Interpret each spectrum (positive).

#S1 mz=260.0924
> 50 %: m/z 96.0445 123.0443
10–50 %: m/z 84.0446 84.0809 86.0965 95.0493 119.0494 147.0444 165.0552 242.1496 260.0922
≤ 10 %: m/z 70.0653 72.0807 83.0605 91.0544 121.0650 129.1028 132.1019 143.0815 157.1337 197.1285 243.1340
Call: Likely formula C14H14NO4 ([M]+, ion C14H14NO4+). It comes off at 1.4 min.
Structure candidates for C14H14NO4 [M]+, most likely first: O=C(O)C(Cc1ccc(O)cc1)[n+]1cccc(O)c1 (in silico): 22%; none of these: 78%
Peak assignments: 70.0653: C4H8N+; 84.0446: C4H6NO+; 91.0544: C7H7+; 95.0493: C6H7O+; 96.0445: C5H6NO+; 119.0494: C8H7O+; 121.0650: C8H9O+; 123.0443: C7H7O2+; 147.0444: C9H7O2+; 165.0552: C9H9O3+; 260.0922: C14H14NO4+ precursor

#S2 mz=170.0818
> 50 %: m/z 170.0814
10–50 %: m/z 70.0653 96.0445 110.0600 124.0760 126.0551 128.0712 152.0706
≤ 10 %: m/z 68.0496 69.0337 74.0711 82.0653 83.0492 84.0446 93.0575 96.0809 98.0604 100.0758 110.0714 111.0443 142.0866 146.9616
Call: Composition C8H12NO3+; not identified further. It comes off at 1.4 min.
Peak assignments: 68.0496: C4H6N+; 69.0337: C4H5O+; 70.0653: C4H8N+; 82.0653: C5H8N+; 83.0492: C5H7O+; 84.0446: C4H6NO+; 93.0575: C6H7N+•; 96.0445: C5H6NO+; 96.0809: C6H10N+; 98.0604: C5H8NO+; 100.0758: C5H10NO+; 110.0600: C6H8NO+; 111.0443: C6H7O2+; 124.0760: C7H10NO+; 126.0551: C6H8NO2+; 128.0712: C6H10NO2+; 142.0866: C7H12NO2+; 152.0706: C8H10NO2+; 170.0814: C8H12NO3+ precursor

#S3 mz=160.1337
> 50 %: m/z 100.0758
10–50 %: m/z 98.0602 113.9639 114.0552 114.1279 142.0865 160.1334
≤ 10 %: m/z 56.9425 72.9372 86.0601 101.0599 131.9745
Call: Composition C8H18NO2+; not identified further. It comes off at 1.3 min.
Peak assignments: 86.0601: C4H8NO+; 98.0602: C5H8NO+; 100.0758: C5H10NO+; 114.1279: C7H16N+; 160.1334: C8H18NO2+ precursor

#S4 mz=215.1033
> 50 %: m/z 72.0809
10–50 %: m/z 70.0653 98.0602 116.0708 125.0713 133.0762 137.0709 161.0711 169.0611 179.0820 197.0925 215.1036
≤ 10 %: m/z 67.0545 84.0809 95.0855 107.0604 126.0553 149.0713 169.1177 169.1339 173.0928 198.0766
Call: Likely formula C9H14N2O4 ([M+H]+, ion C9H15N2O4+). It comes off at 1.4 min.
Peak assignments: 67.0545: C5H7+; 70.0653: C4H8N+; 72.0809: C4H10N+; 84.0809: C5H10N+; 95.0855: C7H11+; 98.0602: C5H8NO+; 107.0604: C6H7N2+; 116.0708: C5H10NO2+; 125.0713: C6H9N2O+; 126.0553: C6H8NO2+; 133.0762: C8H9N2+; 137.0709: C7H9N2O+; 149.0713: C8H9N2O+; 161.0711: C9H9N2O+; 169.0611: C7H9N2O3+; 173.0928: C7H13N2O3+; 179.0820: C9H11N2O2+; 197.0925: C9H13N2O3+; 198.0766: C9H12NO4+; 215.1036: C9H15N2O4+ precursor

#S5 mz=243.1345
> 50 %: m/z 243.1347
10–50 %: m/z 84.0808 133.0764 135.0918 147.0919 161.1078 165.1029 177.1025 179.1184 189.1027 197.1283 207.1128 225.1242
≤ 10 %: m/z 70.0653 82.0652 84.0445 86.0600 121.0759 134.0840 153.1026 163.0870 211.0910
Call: Likely formula C11H18N2O4 ([M+H]+, ion C11H19N2O4+). Likely class: Diazines. It comes off at 1.3 min.
Peak assignments: 70.0653: C4H8N+; 82.0652: C5H8N+; 84.0445: C4H6NO+; 84.0808: C5H10N+; 86.0600: C4H8NO+; 121.0759: C7H9N2+; 133.0764: C8H9N2+; 134.0840: C8H10N2+•; 135.0918: C8H11N2+; 147.0919: C9H11N2+; 153.1026: C8H13N2O+; 161.1078: C10H13N2+; 163.0870: C9H11N2O+; 165.1029: C9H13N2O+; 177.1025: C10H13N2O+; 179.1184: C10H15N2O+; 189.1027: C11H13N2O+; 197.1283: C10H17N2O2+; 207.1128: C11H15N2O2+; 225.1242: C11H17N2O3+; 243.1347: C11H19N2O4+ precursor

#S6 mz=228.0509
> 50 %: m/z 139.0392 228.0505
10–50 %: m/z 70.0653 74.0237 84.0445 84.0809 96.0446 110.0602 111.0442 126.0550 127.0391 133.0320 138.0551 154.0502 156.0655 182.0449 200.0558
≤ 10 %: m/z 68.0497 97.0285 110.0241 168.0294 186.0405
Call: Ion formula probably C9H10NO6+. It comes off at 1.3 min.
Peak assignments: 68.0497: C4H6N+; 74.0237: C2H4NO2+; 84.0445: C4H6NO+; 96.0446: C5H6NO+; 97.0285: C5H5O2+; 110.0241: C5H4NO2+; 110.0602: C6H8NO+; 111.0442: C6H7O2+; 126.0550: C6H8NO2+; 127.0391: C6H7O3+; 138.0551: C7H8NO2+; 139.0392: C7H7O3+; 154.0502: C7H8NO3+; 156.0655: C7H10NO3+; 168.0294: C7H6NO4+; 182.0449: C8H8NO4+; 186.0405: C7H8NO5+; 200.0558: C8H10NO5+; 228.0505: C9H10NO6+ precursor

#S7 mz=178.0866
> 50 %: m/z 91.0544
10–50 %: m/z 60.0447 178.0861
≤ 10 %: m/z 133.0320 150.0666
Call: Composition C10H12NO2+; not identified further. Likely class: Benzene and substituted derivatives. It comes off at 1.3 min.
Structure candidates for C10H11NO2 [M+H]+, most likely first: benzylpenilloaldehyde, O=CCNC(=O)Cc1ccccc1: 6%; N-formyl-N-methyl-2-phenylacetamide, CN(C=O)C(=O)Cc1ccccc1: 4%; none of these: 90%
Peak assignments: 60.0447: C2H6NO+; 91.0544: C7H7+; 178.0861: C10H12NO2+ precursor

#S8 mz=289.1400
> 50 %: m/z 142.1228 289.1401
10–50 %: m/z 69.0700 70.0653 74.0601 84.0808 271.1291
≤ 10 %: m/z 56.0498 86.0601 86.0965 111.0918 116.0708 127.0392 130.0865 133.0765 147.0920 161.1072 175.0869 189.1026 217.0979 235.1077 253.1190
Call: Likely formula C12H20N2O6 ([M+H]+, ion C12H21N2O6+). Likely class: Diazines. It comes off at 1.3 min.
Peak assignments: 56.0498: C3H6N+; 69.0700: C5H9+; 70.0653: C4H8N+; 74.0601: C3H8NO+; 84.0808: C5H10N+; 86.0601: C4H8NO+; 86.0965: C5H12N+; 111.0918: C6H11N2+; 116.0708: C5H10NO2+; 127.0392: C6H7O3+; 130.0865: C6H12NO2+; 133.0765: C8H9N2+; 142.1228: C8H16NO+; 147.0920: C9H11N2+; 161.1072: C10H13N2+; 175.0869: C10H11N2O+; 189.1026: C11H13N2O+; 217.0979: C12H13N2O2+; 235.1077: C12H15N2O3+; 253.1190: C12H17N2O4+; 271.1291: C12H19N2O5+; 289.1401: C12H21N2O6+ precursor

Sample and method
Species: Mus musculus
Mass spectrometer: Q Exactive
Run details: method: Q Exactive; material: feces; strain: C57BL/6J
Dataset: Hyperglycemic Gut Antibiotic Resilience
Accession: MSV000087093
